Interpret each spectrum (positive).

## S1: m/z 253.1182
253.1188 (236) = precursor
238.0458 (56)
237.1243 (70)
236.1121 (58)
235.1076 (98) = C12H15N2O3+ (H2O lost)
207.1129 (333) = C11H15N2O2+ (CH2O2 lost)
175.1233 (750)
167.0897 (126)
166.0864 (1000) = C9H12NO2+ (C3H5NO2 lost)
162.0915 (87) = C10H12NO+ (C2H5NO3 lost)
158.0969 (70)
148.1122 (406)
147.0170 (56)
140.0347 (101)
122.0681 (65)
121.0845 (128)
120.0810 (816) = C8H10N+
87.0556 (57) = C3H7N2O+
87.0442 (130)
84.0810 (178) = C5H10N+
72.0811 (96) = C4H10N+
60.0449 (717) = C2H6NO+
Result: Formula C12H16N2O4, ion [M+H]+. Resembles Ser-phe (NC(CO)C(=O)NC(Cc1ccccc1)C(=O)O) but not peak for peak; possibly an isomer. Belongs to Carboxylic acids and derivatives. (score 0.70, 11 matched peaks). Observed at 51 s.

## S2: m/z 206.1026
189.0760 (177) = C8H13O5+ (NH3 lost)
184.9697 (104)
172.0689 (58)
171.0653 (1000) = C8H11O4+ (H2O + NH3 lost)
161.0807 (126) = C7H13O4+ (CH3NO lost)
153.0549 (183) = C8H9O3+ (2 H2O + NH3 lost)
143.0706 (195) = C7H11O3+ (CH5NO2 lost)
135.0443 (132) = C8H7O2+ (H9NO3 lost)
126.0633 (68)
125.0599 (561) = C7H9O2+ (CH7NO3 lost)
120.0808 (78)
111.0807 (71) = C7H11O+ (CH5NO4 lost)
111.0441 (431) = C6H7O2+ (C2H9NO3 lost)
109.0650 (72) = C7H9O+ (CH7NO4 lost)
107.0492 (97) = C7H7O+ (CH9NO4 lost)
103.0390 (184) = C4H7O3+
101.0598 (63) = C5H9O2+
85.0285 (59) = C4H5O2+
84.9598 (69)
84.0809 (106)
70.0654 (52)
55.0547 (75) = C4H7+
Result: Ion C8H16NO5+, likely [M+NH4]+ of C8H12O5; structure open. Observed at 38 s.

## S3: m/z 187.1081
187.1083 (124) = precursor
171.1493 (119)
147.1131 (32)
142.0865 (110) = C7H12NO2+ (CH3NO lost)
141.0661 (35)
130.0866 (95) = C6H12NO2+ (C2H3NO lost)
130.0501 (79) = C5H8NO3+ (C3H7N lost)
129.1025 (66) = C6H13N2O+ (C2H2O2 lost)
128.0709 (252) = C6H10NO2+ (C2H5NO lost)
126.0916 (140) = C7H12NO+ (CH3NO2 lost)
117.1023 (39)
116.0708 (40) = C5H10NO2+ (C3H5NO lost)
114.0552 (62) = C5H8NO2+ (C3H7NO lost)
100.0758 (213) = C5H10NO+ (C3H5NO2 lost)
86.0965 (130) = C5H12N+
84.0809 (310) = C5H10N+
84.0445 (187) = C4H6NO+
76.0397 (30)
72.0811 (1000) = C4H10N+
70.0655 (593) = C4H8N+
60.0813 (34)
55.0548 (39)
Result: The ion is C8H15N2O3+. Class: Carboxylic acids and derivatives. May be an in-source fragment. Observed at 18 s.

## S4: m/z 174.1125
174.1126 (126) = precursor
158.0928 (90)
158.0032 (191)
151.9378 (176)
139.0760 (76) = C8H11O2+ (H2O + NH3 lost)
133.9271 (100)
128.1436 (147)
125.0028 (537)
116.0709 (184) = C5H10NO2+ (C3H6O lost)
115.0757 (154) = C6H11O2+ (C2H5NO lost)
114.0915 (232) = C6H12NO+ (C2H4O2 lost)
111.0807 (182) = C7H11O+ (CH5NO2 lost)
106.9920 (424)
100.1121 (184) = C6H14N+ (C2H2O3 lost)
97.0649 (1000) = C6H9O+ (C2H7NO2 lost)
97.0077 (173)
92.9004 (96)
87.0442 (125) = C4H7O2+ (C4H9NO lost)
75.0266 (72)
72.0811 (98) = C4H10N+
70.0655 (325) = C4H8N+
60.0561 (148)
Result: The ion is C8H16NO3+. Observed at 63 s.

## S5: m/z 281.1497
281.1494 (430) = precursor
235.1441 (72) = C13H19N2O2+ (CH2O2 lost)
182.0816 (163) = C9H12NO3+ (C5H9NO lost)
169.0587 (46)
165.0548 (66) = C9H9O3+
137.0795 (94)
136.0760 (653) = C8H10NO+
120.0809 (62)
119.0494 (31) = C8H7O+
116.0709 (46)
84.0809 (82)
73.0844 (47)
72.0810 (1000) = C4H10N+
70.0655 (42)
55.0548 (55) = C4H7+
Result: C14H20N2O4, [M+H]+: Val-Tyr or an isomer (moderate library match). CC(C)C(N)C(=O)NC(Cc1ccc(O)cc1)C(=O)O. Compound class: Organic acids and derivatives > Carboxylic acids and derivatives. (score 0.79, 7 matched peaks). Observed at 36 s.

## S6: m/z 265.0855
265.0852 (145) = precursor
219.0798 (155) = C8H15N2O3S+ (CH2O2 lost)
171.0766 (573) = C7H11N2O3+ (C2H6O2S lost)
154.0501 (64) = C7H8NO3+
150.0586 (469) = C5H12NO2S+
145.0498 (82) = C6H9O4+
144.0658 (61) = C6H10NO3+
144.0480 (122) = C6H10NOS+
143.1180 (80) = C7H15N2O+
133.0320 (234) = C5H9O2S+
130.0867 (95) = C6H12NO2+
122.0715 (354)
120.0810 (1000) = C8H10N+
104.0530 (394) = C4H10NS+
102.0550 (68) = C4H8NO2+
86.0965 (156) = C5H12N+
84.0809 (246) = C5H10N+
74.0239 (176) = C2H4NO2+
72.0811 (61) = C4H10N+
70.0655 (73) = C4H8N+
70.0291 (328) = C3H4NO+
56.0500 (172) = C3H6N+
Result: Ion C9H17N2O5S+, likely [M+H]+ of C9H16N2O5S; structure open. Class: Carboxylic acids and derivatives. Observed at 26 s.
Structure candidates for C9H16N2O5S [M+H]+, most likely first: CSCCC(NC(=O)CC(N)C(=O)O)C(=O)O, p=0.46; Asp-Met, CSCCC(NC(=O)C(N)CC(=O)O)C(=O)O, p=0.09; Methionyl-Aspartate, CSCCC(N)C(=O)NC(CC(=O)O)C(=O)O, p=0.07; something else, p=0.38

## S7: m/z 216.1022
216.1023 (141) = precursor
200.0383 (36)
198.0763 (190)
192.9779 (44)
181.0865 (45)
122.0685 (146)
121.0650 (1000) = C8H9O+ (C5H5NO lost)
113.0603 (42) = C6H9O2+
111.0443 (38)
96.0444 (232) = C5H6NO+
95.0856 (39)
93.0701 (62) = C7H9+
89.0487 (33)
86.0964 (41)
84.0809 (64) = C5H10N+
80.9480 (135)
72.0811 (38)
70.0655 (129) = C4H8N+
Result: The ion is C13H14NO2+. Observed at 47 s.

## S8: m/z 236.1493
213.9234 (76)
202.0509 (45)
201.1127 (74) = C10H17O4+ (H2O + NH3 lost)
192.0662 (88)
183.1016 (93) = C10H15O3+ (2 H2O + NH3 lost)
174.0554 (86)
165.0911 (103) = C10H13O2+ (H9NO3 lost)
155.1068 (265) = C9H15O2+ (CH7NO3 lost)
146.0606 (77)
137.0967 (81) = C9H13O+ (CH9NO4 lost)
136.0759 (118)
127.0758 (54) = C7H11O2+
121.0846 (76)
120.0810 (1000)
109.1014 (118) = C8H13+
109.0651 (63) = C7H9O+
98.0683 (57)
97.0649 (254) = C6H9O+
95.0856 (116) = C7H11+
86.0967 (49)
84.0809 (45)
72.0812 (79)
Result: The ion is C10H22NO5+. Observed at 35 s.

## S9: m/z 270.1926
270.1927 (1000) = precursor
253.1660 (118) = C12H21N4O2+ (NH3 lost)
248.9004 (113)
211.1444 (701) = C11H19N2O2+ (CH5N3 lost)
192.9113 (89)
184.1087 (84) = C8H14N3O2+ (C4H10N2 lost)
183.1497 (201) = C10H19N2O+ (C2H5N3O lost)
174.9008 (69)
165.1021 (48) = C9H13N2O+
110.0714 (142) = C5H8N3+
98.0601 (62) = C5H8NO+
88.8935 (44)
86.0967 (67) = C5H12N+
84.9598 (96)
71.1018 (44)
70.0654 (91) = C4H8N+
69.9942 (44)
69.8990 (40)
60.0560 (47)
51.9689 (38)
Result: Ion C12H24N5O2+, likely [M+H]+ of C12H23N5O2; structure open. Class: Carboxylic acids and derivatives. Observed at 43 s.
Structure candidates for C12H23N5O2 [M+H]+, most likely first: cyclo(L-Leu-Arg), CC(C)CC1NC(=O)C(CCCNC(=N)N)NC1=O, p=0.36; CCC(C)C1NC(=O)C(CCCNC(=N)N)NC1=O (in silico), p=0.08; something else, p=0.56

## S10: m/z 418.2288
408.9883 (89)
330.1667 (110) = C14H24N3O6+ (C3H8N2O lost)
305.2796 (86)
215.1394 (138) = C10H19N2O3+
204.0986 (539) = C7H14N3O4+
201.1136 (85) = C11H13N4+
187.1445 (1000) = C9H19N2O2+
187.0715 (376) = C7H11N2O4+
170.0449 (408) = C7H8NO4+
147.0656 (105) = C6H11O4+
145.0609 (167) = C5H9N2O3+
143.1183 (171) = C7H15N2O+
142.1230 (90) = C8H16NO+
124.0396 (185) = C6H6NO2+
116.0707 (121) = C5H10NO2+
101.0710 (184) = C4H9N2O+
101.0600 (101) = C5H9O2+
87.0554 (209) = C3H7N2O+
86.0965 (601) = C5H12N+
74.0604 (146) = C3H8NO+
72.0811 (131) = C4H10N+
70.0654 (92) = C4H8N+
Result: Ion C17H32N5O7+, likely [M+H]+ of C17H31N5O7; structure open. Class: Polypeptides. Observed at 41 s.
Structure candidates for C17H31N5O7 [M+H]+, most likely first: CC(C)CC(NC(=O)C(N)C(C)O)C(=O)NC(CC(N)=O)C(=O)NC(C)C(=O)O (in silico), p=0.10; CCC(C)C(NC(=O)C(N)C(C)O)C(=O)NC(CC(N)=O)C(=O)NC(C)C(=O)O (in silico), p=0.04; something else, p=0.86

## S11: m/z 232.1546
208.9548 (152)
199.0970 (76)
194.9415 (74)
190.9450 (92)
189.0504 (157)
175.0352 (73)
132.1025 (81) = C6H14NO2+
128.9232 (65)
115.0384 (73) = C5H7O3+
87.1001 (142)
86.0965 (1000) = C5H12N+
84.9600 (86)
84.0812 (86) = C5H10N+
74.0605 (92) = C3H8NO+
72.0811 (411) = C4H10N+
70.0656 (73) = C4H8N+
51.9458 (60)
Result: The ion is C11H22NO4+. Class: Carboxylic acids and derivatives. Observed at 56 s.

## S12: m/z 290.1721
275.1755 (196)
272.1605 (133) = C12H22N3O4+ (H2O lost)
231.0861 (73)
215.1400 (53) = C10H19N2O3+ (C2H5NO2 lost)
204.1022 (541)
201.1234 (64) = C9H17N2O3+ (C3H7NO2 lost)
173.1287 (353) = C8H17N2O2+
159.0279 (55)
147.0444 (259) = C9H7O2+
144.1217 (58)
143.1181 (1000) = C7H15N2O+
129.0549 (88) = C6H9O3+
120.0658 (245) = C4H10NO3+
116.0707 (52) = C5H10NO2+
102.0550 (81) = C4H8NO2+
101.0599 (100) = C5H9O2+
86.0965 (651) = C5H12N+
85.0285 (87) = C4H5O2+
84.0809 (138) = C5H10N+
74.0967 (124) = C4H12N+
72.0810 (416) = C4H10N+
70.0655 (86) = C4H8N+
Result: Ion C12H24N3O5+, likely [M+H]+ of C12H23N3O5; structure open. Observed at 35 s.
Structure candidates for C12H23N3O5 [M+H]+, most likely first: Gly-Leu-Thr, CC(C)CC(NC(=O)CN)C(=O)NC(C(=O)O)C(C)O, p=0.08; Leu-Gly-Thr, CC(C)CC(N)C(=O)NCC(=O)NC(C(=O)O)C(C)O, p=0.04; something else, p=0.88

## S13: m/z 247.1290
247.1291 (147) = precursor
184.0973 (55)
148.0608 (376) = C5H10NO4+ (C5H9NO lost)
147.1131 (46) = C6H15N2O2+
134.0450 (34) = C4H8NO4+
133.0611 (96) = C4H9N2O3+
130.0866 (60) = C6H12NO2+
130.0502 (86) = C5H8NO3+
129.1025 (42) = C6H13N2O+
102.0551 (60) = C4H8NO2+
88.0395 (38) = C3H6NO2+
87.0999 (42)
86.0966 (471) = C5H12N+
85.0286 (44) = C4H5O2+
84.0809 (244) = C5H10N+
84.0446 (59) = C4H6NO+
80.9481 (40)
74.0604 (36)
73.0845 (47)
72.0811 (1000) = C4H10N+
70.0655 (44) = C4H8N+
55.0548 (56) = C4H7+
Result: Level 3: related to the [M+H]+ ion of Leu-Glu, CC(C)CC(N)C(=O)NC(CCC(=O)O)C(=O)O, with -CH2 (-14.0157 Da). Ion C10H19N2O5+, neutral C10H18N2O5. The formula is firmer than the structure. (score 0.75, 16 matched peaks). Observed at 19 s.

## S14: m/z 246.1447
229.1183 (182) = C10H17N2O4+ (NH3 lost)
224.9275 (124)
212.0921 (537)
200.1399 (198) = C9H18N3O2+ (CH2O2 lost)
187.1082 (221) = C8H15N2O3+ (C2H5NO lost)
183.1134 (204) = C9H15N2O2+ (CH5NO2 lost)
171.1127 (130) = C8H15N2O2+ (C2H5NO2 lost)
166.0864 (584) = C9H12NO2+ (CH8N2O2 lost)
157.0976 (125) = C7H13N2O2+ (C3H7NO2 lost)
143.1182 (1000) = C7H15N2O+
141.1025 (376) = C7H13N2O+
129.1026 (552) = C6H13N2O+
124.0873 (127) = C6H10N3+
118.0865 (104) = C5H12NO2+
110.0240 (129) = C5H4NO2+
87.0554 (255) = C3H7N2O+
86.0965 (748) = C5H12N+
84.0810 (285) = C5H10N+
84.0446 (104) = C4H6NO+
72.0811 (431) = C4H10N+
70.0655 (105) = C4H8N+
69.0702 (120) = C5H9+
Result: Ion C10H20N3O4+, likely [M+H]+ of C10H19N3O4; structure open. Class: Carboxylic acids and derivatives. Observed at 32 s.

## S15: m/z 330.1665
323.0720 (81)
249.9990 (79)
197.1285 (517) = C10H17N2O2+
187.1083 (182) = C8H15N2O3+
173.0924 (75) = C7H13N2O3+
170.7923 (69)
129.0663 (161) = C5H9N2O2+
116.0708 (94) = C5H10NO2+
112.0780 (64)
106.0500 (1000) = C3H8NO3+
88.9925 (60)
86.0966 (368) = C5H12N+
84.0807 (68) = C5H10N+
84.0445 (163) = C4H6NO+
80.9480 (77)
72.0811 (120) = C4H10N+
69.9217 (53)
63.9101 (54)
60.0448 (218) = C2H6NO+
Result: The ion is C14H24N3O6+. Observed at 73 s.

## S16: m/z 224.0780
224.0779 (280) = precursor
209.0925 (124)
181.0975 (36)
179.0760 (71)
178.0726 (1000) = C7H8N5O+ (CH2O2 lost)
70.0654 (57) = C4H8N+
Result: The ion is C8H10N5O3+. Observed at 26 s.

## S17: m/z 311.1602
311.1601 (1000) = precursor
305.3373 (21)
294.7389 (19)
269.1491 (35) = C13H21N2O4+ (C2H2O lost)
224.1281 (32) = C12H18NO3+ (C3H5NO2 lost)
197.1296 (18) = C10H17N2O2+
176.1036 (18)
169.1337 (32) = C9H17N2O+
141.0741 (21)
140.0709 (246) = C7H10NO2+
132.1596 (17)
131.0901 (23)
130.0867 (125) = C6H12NO2+
128.1071 (26) = C7H14NO+
126.0915 (39) = C7H12NO+
116.0708 (21) = C5H10NO2+
86.0965 (59) = C5H12N+
85.0841 (31)
85.0649 (28) = C5H9O+
84.0809 (199) = C5H10N+
70.0654 (38) = C4H8N+
60.0448 (35) = C2H6NO+
Result: Ion C15H23N2O5+, likely [M+H]+ of C15H22N2O5; structure open. Class: Carboxylic acids and derivatives. Observed at 59 s.
Structure candidates for C15H22N2O5 [M+H]+, most likely first: COc1cn(CCCCC(NC(C)=O)C(=O)O)c(C)cc1=O (in silico), p=0.07; CCc1c(O)c(=O)ccn1CCCCC(NC(C)=O)C(=O)O (in silico), p=0.03; something else, p=0.90

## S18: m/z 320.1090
258.0974 (180)
257.1135 (179)
213.0871 (152) = C9H13N2O4+
194.0226 (157)
187.1081 (611) = C8H15N2O3+
173.1289 (269) = C8H17N2O2+
173.0925 (203) = C7H13N2O3+
159.0766 (173) = C6H11N2O3+
148.0607 (271) = C5H10NO4+
147.1130 (358) = C6H15N2O2+
130.0867 (452) = C6H12NO2+
130.0502 (248) = C5H8NO3+
129.1027 (292) = C6H13N2O+
116.0709 (228) = C5H10NO2+
110.0715 (394) = C5H8N3+
102.0551 (257) = C4H8NO2+
84.0809 (1000) = C5H10N+
84.0446 (244) = C4H6NO+
80.9480 (201)
74.0603 (156) = C3H8NO+
72.0811 (625) = C4H10N+
70.0654 (268) = C4H8N+
Result: Ion C11H18N3O8+, likely [M+H]+ of C11H17N3O8; structure open. Observed at 19 s.
Structure candidates for C11H17N3O8 [M+H]+, most likely first: Asp-Gly-Glu, NC(CC(=O)O)C(=O)NCC(=O)NC(CCC(=O)O)C(=O)O, p=0.26; something else, p=0.74

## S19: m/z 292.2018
292.2023 (162) = precursor
289.0229 (54)
277.1194 (70)
276.1793 (72)
276.1350 (139)
275.1756 (386) = C16H23N2O2+ (NH3 lost)
231.1134 (106)
228.0868 (48)
221.1291 (83) = C12H17N2O2+ (C4H9N lost)
210.0766 (48)
205.1062 (130)
204.1022 (1000) = C12H14NO2+ (C4H12N2 lost)
182.0818 (86)
166.0863 (98)
148.0477 (68)
147.0443 (656) = C9H7O2+
120.0811 (52)
114.8994 (43)
84.0810 (107)
84.0447 (67)
83.0607 (112)
72.0811 (576) = C4H10N+
Result: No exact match. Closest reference: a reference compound, NCCCCNCCCNC(=O)C=Cc1ccccc1 ([M+H]+ 276.2070), shifted by +15.9949 (+O). So [M+H]+ of C16H25N3O2. Reads as an extra oxygen (hydroxylated or oxidized form). The link is tentative. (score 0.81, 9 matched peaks). Observed at 56 s.

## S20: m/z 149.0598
149.0600 (31) = precursor
131.0495 (107) = C9H7O+ (H2O lost)
128.0195 (121)
121.0650 (54) = C8H9O+ (CO lost)
108.0525 (45)
107.0492 (527) = C7H7O+ (C2H2O lost)
104.0576 (86)
103.0543 (1000) = C8H7+ (CH2O2 lost)
100.0244 (48)
93.0700 (81) = C7H9+ (C2O2 lost)
84.0445 (88)
79.0544 (411) = C6H7+ (C3H2O2 lost)
Result: Ion C9H9O2+, likely [M+H]+ of C9H8O2; structure open. Observed at 30 s.

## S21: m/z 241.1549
241.1547 (1000) = precursor
225.0867 (20)
196.0976 (32) = C10H14NO3+ (C2H7N lost)
195.1126 (28) = C10H15N2O2+ (C2H6O lost)
147.0106 (23)
142.9484 (22)
140.0710 (17) = C7H10NO2+
137.0794 (34)
136.0761 (21) = C8H10NO+
130.0867 (31) = C6H12NO2+
128.9999 (50)
113.0343 (18) = C4H5N2O2+
111.9845 (55)
111.0441 (16) = C6H7O2+
110.0715 (21)
105.0370 (29)
86.0965 (47) = C5H12N+
84.0809 (153) = C5H10N+
84.0445 (27) = C4H6NO+
72.0811 (46) = C4H10N+
70.0655 (75) = C4H8N+
58.0656 (31) = C3H8N+
Result: The ion is C12H21N2O3+. Observed at 25 s.

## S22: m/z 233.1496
216.0548 (40)
188.1285 (54) = C9H18NO3+ (CH3NO lost)
188.1116 (76)
187.1081 (803) = C8H15N2O3+ (C2H6O lost)
176.0661 (278)
170.0812 (40)
162.1027 (69)
152.0709 (50) = C8H10NO2+ (C2H11NO2 lost)
141.1026 (130) = C7H13N2O+ (C3H8O3 lost)
129.1026 (46) = C6H13N2O+
120.0659 (44) = C4H10NO3+
119.0899 (43)
118.0864 (508) = C5H12NO2+
88.0394 (94) = C3H6NO2+
87.0999 (52)
87.0554 (60) = C3H7N2O+
86.0965 (594) = C5H12N+
74.0239 (178) = C2H4NO2+
73.0844 (48)
72.0811 (1000) = C4H10N+
70.0291 (293) = C3H4NO+
55.0547 (35)
Result: Ion C10H21N2O4+, likely [M+H]+ of C10H20N2O4; structure open. Class: Carboxylic acids and derivatives. Observed at 22 s.

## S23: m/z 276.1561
260.0788 (117)
258.1452 (96) = C11H20N3O4+ (H2O lost)
232.1183 (96) = C10H18NO5+ (CH4N2 lost)
232.0827 (118)
231.1351 (114) = C10H19N2O4+ (CH3NO lost)
230.1033 (136) = C10H16NO5+ (CH6N2 lost)
175.1083 (131) = C7H15N2O3+
173.1290 (190) = C8H17N2O2+
159.0765 (215) = C6H11N2O3+
143.1182 (1000) = C7H15N2O+
132.0661 (145) = C5H10NO3+
131.0820 (145) = C5H11N2O2+
129.1025 (227) = C6H13N2O+
118.0863 (146) = C5H12NO2+
110.0715 (131) = C5H8N3+
102.0550 (101) = C4H8NO2+
86.0966 (678) = C5H12N+
84.0809 (392) = C5H10N+
84.0445 (230) = C4H6NO+
74.0603 (278) = C3H8NO+
72.0811 (223) = C4H10N+
70.0655 (294) = C4H8N+
Result: Ion C11H22N3O5+, likely [M+H]+ of C11H21N3O5; structure open. Class: Polypeptides. Observed at 27 s.
Structure candidates for C11H21N3O5 [M+H]+, most likely first: Gly-Leu-Ser, CC(C)CC(NC(=O)CN)C(=O)NC(CO)C(=O)O, p=0.15; something else, p=0.85

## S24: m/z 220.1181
203.0923 (283) = C9H15O5+ (NH3 lost)
186.0844 (114)
185.0813 (1000) = C9H13O4+ (H2O + NH3 lost)
178.1224 (67)
175.0873 (142)
167.0707 (156) = C9H11O3+ (2 H2O + NH3 lost)
153.0547 (423) = C8H9O3+ (CH9NO2 lost)
139.0757 (152) = C8H11O2+ (CH7NO3 lost)
135.0443 (324) = C8H7O2+ (CH11NO3 lost)
125.0600 (178) = C7H9O2+ (C2H9NO3 lost)
114.0915 (406)
111.0444 (67) = C6H7O2+
107.0492 (115) = C7H7O+
103.0393 (72) = C4H7O3+
101.0599 (153) = C5H9O2+
99.0441 (70) = C5H7O2+
96.0723 (49)
91.8893 (51)
90.9767 (308)
83.0493 (62) = C5H7O+
79.0545 (113) = C6H7+
59.9778 (48)
Result: The ion is C9H18NO5+. Observed at 69 s.

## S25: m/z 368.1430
368.1427 (452) = precursor
326.1325 (44) = C12H21N3NaO6+ (C2H2O lost)
280.1264 (45) = C11H19N3NaO4+ (C3H4O3 lost)
238.1260 (55)
222.0443 (102)
212.1089 (60)
211.1055 (625) = C8H16N2NaO3+
180.0269 (140) = C6H7NNaO4+
178.0541 (52)
173.0923 (74) = C7H13N2O3+
167.0896 (109)
166.0864 (862) = C9H12NO2+
156.0767 (51) = C6H10N3O2+
151.0843 (257) = C6H12N2NaO+
136.0760 (83) = C8H10NO+
130.0866 (81) = C6H12NO2+
121.0844 (89)
120.0810 (1000) = C8H10N+
110.0714 (82) = C5H8N3+
86.0965 (65) = C5H12N+
84.0809 (165) = C5H10N+
70.0655 (89) = C4H8N+
Result: Ion C14H23N3NaO7+, likely [M+Na]+ of C14H23N3O7; structure open. Observed at 31 s.
Structure candidates for C14H23N3O7 [M+Na]+, most likely first: CC(=O)NCCCCC(NC(=O)C(CC(=O)O)NC(C)=O)C(=O)O (in silico), p=0.15; something else, p=0.85

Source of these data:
Source: Mus musculus
Acquired on: Q Exactive
Material: feces
Treatment: mono-colonized with Lachnospiraceae sp
Dataset: Mono-Colonized GF Reporter Mice
